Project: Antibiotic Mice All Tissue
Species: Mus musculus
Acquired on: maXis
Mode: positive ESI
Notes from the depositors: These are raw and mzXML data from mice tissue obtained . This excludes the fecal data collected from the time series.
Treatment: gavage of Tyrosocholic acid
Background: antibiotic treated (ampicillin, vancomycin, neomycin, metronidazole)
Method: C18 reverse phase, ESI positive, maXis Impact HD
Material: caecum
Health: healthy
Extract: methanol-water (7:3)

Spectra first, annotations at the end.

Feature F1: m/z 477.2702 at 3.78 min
86.0994 (61), 101.0717 (42, C4H9N2O+), 116.0711 (233, C5H10NO2+), 120.0812 (238), 121.0835 (43), 136.0759 (55, C8H10NO+), 142.1213 (52, C8H16NO+), 187.1431 (999, C9H19N2O2+), 188.1473 (144), 215.1374 (195, C10H19N2O3+), 263.1378 (174, C14H19N2O3+)
Feature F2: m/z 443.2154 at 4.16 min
117.0351 (53), 137.0592 (77, C8H9O2+), 145.0284 (541, C9H5O2+), 146.0327 (73), 149.0588 (81, C9H9O2+), 177.0542 (999, C10H9O3+), 178.0575 (105), 250.1428 (166, C14H20NO3+), 267.1684 (99, C14H23N2O3+)
Feature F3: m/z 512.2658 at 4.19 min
86.0978 (101), 116.0720 (101), 119.0849 (83, C9H11+), 126.0230 (476), 129.1023 (122), 131.0840 (91, C10H11+), 133.0985 (115), 143.0832 (119), 157.1005 (118, C12H13+), 159.1156 (160, C12H15+), 163.1048 (87), 175.1468 (97, C13H19+), 189.1214 (91), 199.1460 (117, C15H19+), 208.0647 (202, C7H14NO4S+), 209.1311 (999, C16H17+), 210.1341 (170), 211.1443 (115), 213.1192 (236), 227.1423 (195, C16H19O+), 235.1485 (83, C18H19+), 319.2426 (144), 333.2184 (295, C24H29O+), 335.2328 (80), 337.2499 (245, C24H33O+), 351.2308 (168, C24H31O2+), 355.2598 (159, C24H35O2+), 462.2697 (161)
Feature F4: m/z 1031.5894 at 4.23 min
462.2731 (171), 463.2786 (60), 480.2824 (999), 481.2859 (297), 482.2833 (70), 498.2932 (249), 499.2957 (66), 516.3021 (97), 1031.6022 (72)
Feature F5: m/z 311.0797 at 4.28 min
92.0495 (330, C6H6N+), 93.0541 (87), 99.0552 (49, C4H7N2O+), 108.0442 (864, C6H6NO+), 109.0482 (70), 110.0603 (86), 124.0550 (49), 127.0484 (79), 139.0484 (44), 141.0542 (221, C7H9O3+), 154.0591 (162), 155.0632 (42), 156.0141 (122), 156.0762 (999, C6H10N3O2+), 157.0478 (84), 157.0810 (63), 172.0569 (52), 173.0572 (296, C9H7N3O+•), 218.0274 (53, C11H8NO2S+), 230.0767 (95)
Feature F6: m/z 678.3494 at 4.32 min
126.0234 (64), 208.0612 (70, C10H10NO4+), 209.1271 (47), 227.1386 (66), 227.1745 (42), 319.2387 (123, C24H31+), 337.2505 (430, C24H33O+), 338.2579 (116, C24H34O+•), 462.2657 (999, C22H40NO9+), 463.2660 (304, C26H39O7+), 464.2643 (83), 480.2765 (137), 481.2826 (40)
Feature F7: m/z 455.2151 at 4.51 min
110.0720 (67), 136.0768 (80), 145.0291 (152, C9H5O2+), 177.0558 (999, C13H7N+•), 178.0585 (97), 237.1279 (55, C17H17O+), 279.1690 (176, C15H23N2O3+)
Feature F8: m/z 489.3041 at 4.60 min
86.0972 (291, C5H12N+), 116.0711 (273, C5H10NO2+), 120.0810 (733), 121.0836 (67), 229.1539 (121, C11H21N2O3+), 233.1633 (999, C14H21N2O+), 234.1659 (175), 261.1566 (211)
Feature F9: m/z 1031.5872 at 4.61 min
148.0753 (105, C9H10NO+), 177.0622 (89), 201.1386 (80, C13H17N2+), 208.0587 (89, C10H10NO4+), 215.1566 (72, C11H23N2S+), 229.1571 (179, C16H21O+), 261.1625 (99), 337.2438 (70), 338.2444 (70), 352.0950 (102, C23H14NO3+), 462.2665 (892), 463.2616 (293), 464.2571 (123), 480.2722 (999), 481.2475 (100), 481.2821 (337), 482.2870 (72), 489.2206 (79), 498.2841 (993), 499.2892 (278), 500.2852 (182), 515.2736 (85), 516.2639 (165), 516.3024 (390), 517.2974 (164), 518.3051 (119), 538.2935 (112), 554.2483 (72)
Feature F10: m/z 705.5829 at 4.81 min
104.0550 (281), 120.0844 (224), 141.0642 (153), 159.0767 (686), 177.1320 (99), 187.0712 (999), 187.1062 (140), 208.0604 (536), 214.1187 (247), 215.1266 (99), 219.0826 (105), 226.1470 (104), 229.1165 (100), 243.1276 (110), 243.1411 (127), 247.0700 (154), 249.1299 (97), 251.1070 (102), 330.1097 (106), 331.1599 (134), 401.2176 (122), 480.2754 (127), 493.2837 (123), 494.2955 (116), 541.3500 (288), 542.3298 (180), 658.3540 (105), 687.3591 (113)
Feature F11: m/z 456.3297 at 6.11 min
85.0291 (999, C4H5O2+), 91.0552 (62, C7H7+), 93.0687 (92, C7H9+), 95.0874 (133), 105.0682 (61), 107.0858 (145, C8H11+), 109.1012 (100, C8H13+), 120.0825 (68), 121.1021 (253), 133.0998 (107, C10H13+), 135.1174 (287, C10H15+), 136.1197 (66), 137.0956 (103, C9H13O+), 144.1000 (196), 147.1169 (135, C11H15+), 149.1319 (282, C11H17+), 151.1129 (82), 159.1152 (110, C12H15+), 161.1339 (113), 163.1454 (60), 179.1435 (70, C12H19O+), 241.1914 (102), 259.2016 (176), 277.2154 (373, C18H29O2+), 278.2149 (78), 281.1751 (70, C16H25O4+), 361.2362 (102, C22H33O4+), 456.3308 (504, C25H46NO6+ precursor)
Feature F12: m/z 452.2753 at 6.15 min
95.0854 (66, C7H11+), 97.0989 (51), 107.0849 (43, C8H11+), 109.0996 (47, C8H13+), 120.0845 (43), 121.1018 (59, C9H13+), 135.1125 (71), 136.1202 (43), 147.1169 (46, C11H15+), 149.1305 (51), 155.0091 (45, C3H8O5P+), 219.2172 (42), 280.2600 (213), 281.2639 (101), 282.2724 (49), 311.2550 (999, C19H35O3+), 312.2552 (208)
Feature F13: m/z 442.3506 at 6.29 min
81.0604 (88), 85.0287 (999, C4H5O2+), 93.0682 (69), 95.0889 (95), 105.0735 (103), 106.0518 (128), 107.0886 (63), 109.0455 (60), 109.1008 (61, C8H13+), 119.0906 (54), 120.0753 (64), 129.0821 (74), 130.0519 (70), 130.0888 (57), 133.0896 (62), 135.1109 (71), 136.0770 (86), 136.1135 (71), 144.1017 (251, C7H14NO2+), 145.0288 (76, C9H5O2+), 145.1072 (59), 165.1322 (60), 175.1441 (104), 179.1441 (62), 197.1283 (60), 203.1742 (67), 269.2403 (54), 442.3548 (313, C25H48NO5+ precursor)
Feature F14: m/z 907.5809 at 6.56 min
216.0627 (56, C5H15NO6P+), 313.2696 (704), 314.2739 (121), 393.2371 (87), 436.2772 (292), 437.2838 (101), 454.2888 (999), 455.2923 (315), 456.2955 (69), 496.3403 (41)
Feature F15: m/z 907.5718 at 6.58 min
216.0622 (45, C5H15NO6P+), 282.2823 (57), 313.2750 (548), 314.2809 (166), 393.2403 (68), 436.2846 (300), 437.2836 (77), 454.2964 (999), 455.3019 (301), 456.3020 (44)
Feature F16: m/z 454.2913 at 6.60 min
95.0873 (57), 98.9855 (82), 155.0099 (59, C3H8O5P+), 239.2370 (44, C16H31O+), 282.2760 (347, C18H36NO+), 283.2798 (59), 313.2696 (999), 314.2719 (210)
Feature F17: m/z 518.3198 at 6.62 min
86.0961 (56, C5H12N+), 104.1070 (153, C5H14NO+), 120.0848 (42), 124.9832 (41), 125.0001 (62), 146.9832 (174, C4H4O4P+), 184.0719 (999), 257.2546 (67), 313.2721 (255, C19H37O3+), 314.2787 (81), 459.2455 (292, C21H41NaO7P+), 460.2461 (153)
Feature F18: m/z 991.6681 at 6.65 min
104.1069 (52, C5H14NO+), 184.0715 (57, C5H15NO4P+), 496.3378 (999), 497.3406 (259), 498.3447 (50), 991.6729 (254, C48H101N2O14P2+ precursor)
Feature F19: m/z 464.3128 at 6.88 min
84.0808 (57, C5H10N+), 95.0857 (40, C7H11+), 98.9851 (151, H4O4P+), 109.0953 (48), 155.0075 (93), 292.2988 (999, C20H38N+), 293.3030 (208), 310.3099 (172, C20H40NO+)
Feature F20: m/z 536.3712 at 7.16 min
104.1069 (280, C5H14NO+), 125.0002 (46, C2H6O4P+), 184.0712 (999, C9H12O4+•), 185.0560 (63, C5H14O5P+), 185.0784 (103), 194.9988 (42), 273.1344 (44), 341.3061 (40)
Feature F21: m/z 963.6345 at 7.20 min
341.3017 (318, C21H41O3+), 342.3056 (65), 464.3108 (189), 482.3203 (999), 483.3229 (258)
Feature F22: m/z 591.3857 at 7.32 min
111.1157 (56, C8H15+), 151.0750 (999, C9H11O2+), 152.0817 (67), 165.0969 (47), 175.0740 (337, C11H11O2+), 191.1049 (333, C12H15O2+), 205.1221 (68, C13H17O2+), 217.0879 (145), 247.0953 (79, C14H15O4+), 291.0837 (97, C15H15O6+), 293.1040 (44)

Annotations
F1 (477.2702): Ion C24H37N4O6+, likely [M+H]+ of C24H36N4O6; structure open. Class: Polypeptides.
Structure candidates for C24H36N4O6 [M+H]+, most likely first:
- CCC(C)C(NC(=O)C(N)C(C)O)C(=O)NC(Cc1ccccc1)C(=O)N1CCCC1C(=O)O (in silico) 0.13
- CC(C)CC(NC(=O)C(N)C(C)O)C(=O)NC(Cc1ccccc1)C(=O)N1CCCC1C(=O)O (in silico) 0.08
- other 0.79
F2 (443.2154): Ion formula C24H31N2O6+; adduct and structure open. Class: Cinnamic acids and derivatives.
F3 (512.2658): Ion formula C26H42NO7S+; adduct and structure open. Class: Steroids and steroid derivatives.
F4 (1031.5894): Ion formula C52H91N2O14S2+; adduct and structure open. Class: Steroids and steroid derivatives. (p = 1.00).
Structure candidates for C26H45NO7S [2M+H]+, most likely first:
- taurohyocholic acid, CC(CCC(=O)NCCS(=O)(=O)O)C1CCC2C3C(O)C(O)C4CC(O)CCC4(C)C3CCC12C 0.30
- other 0.70
F5 (311.0797): Formula C12H14N4O4S, ion [M+H]+. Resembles Sulfadimethoxine (COc1cc(NS(=O)(=O)c2ccc(N)cc2)nc(OC)n1) but not peak for peak; possibly an isomer. The isomer Sulfadoxine (COc1ncnc(NS(=O)(=O)c2ccc(N)cc2)c1OC) fits about as well. (Benzenoids > Benzene and substituted derivatives)
F6 (678.3494): Ion C32H56NO12S+, likely [M+H]+ of C32H55NO12S; structure open. Class: Steroids and steroid derivatives. (p = 0.95).
Structure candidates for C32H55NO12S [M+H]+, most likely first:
- CC(CCC(=O)NCCS(=O)(=O)O)C1CCC2C3C(O)CC4CC(OC5OC(CO)C(O)C(O)C5O)CCC4(C)C3CC(O)C12C 0.43
- other 0.57
F7 (455.2151): Ion C25H31N2O6+, likely [M+H]+ of C25H30N2O6; structure open. Class: Cinnamic acids and derivatives. (p = 0.96).
Structure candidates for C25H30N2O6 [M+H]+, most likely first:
- COc1cc(C=CC(=O)NCCCCCNC(=O)C=Cc2ccc(O)c(OC)c2)ccc1O (in silico) 0.21
- other 0.79
F8 (489.3041): Ion formula C26H41N4O5+; adduct and structure open. Class: Polypeptides.
F9 (1031.5872): Ion formula C52H91N2O14S2+; adduct and structure open. Class: Steroids and steroid derivatives. (p = 1.00)
F10 (705.5829): Unknown.
F11 (456.3297): Lipid: CAR 18:2;O2 (C25H45NO6, [M+H]+). Only the carbons, unsaturation and extra oxygens of the chain are known.
F12 (452.2753): lysophosphatidylethanolamine; LPE 16:1; C21H42NO7P; [M+H]+.
F13 (442.3506): acylcarnitine; CAR 18:1;O; C25H47NO5; [M+H]+. Only the carbons, unsaturation and extra oxygens of the chain are known.
F14 (907.5809): Ion formula C42H89N2O14P2+; adduct and structure open. Class: Glycerophospholipids.
F15 (907.5718): Ion formula C42H89N2O14P2+; adduct and structure open. Class: Glycerophospholipids. (p = 1.00)
F16 (454.2913): Level 3: LPE 16:0 | C21H44NO7P | [M+H]+. The spectrum gives chain length, not branching or attachment site.
F17 (518.3198): Ion formula C24H50NNaO7P+; adduct and structure open. Class: Glycerophospholipids. (p = 1.00)
F18 (991.6681): Ion formula C48H101N2O14P2+; adduct and structure open. Class: Glycerophospholipids.
F19 (464.3128): Ion formula C23H47NO6P+; adduct and structure open. Class: Glycerophospholipids.
F20 (536.3712): [M+H]+ of LPC 19:1, C27H54NO7P (rule-based lipid annotation). The chain is known only by its carbons and double bonds.
F21 (963.6345): Ion formula C46H97N2O14P2+; adduct and structure open. Class: Glycerophospholipids. (p = 0.95)
F22 (591.3857): Ion formula C34H55O8+; adduct and structure open. Class: Prenol lipids.
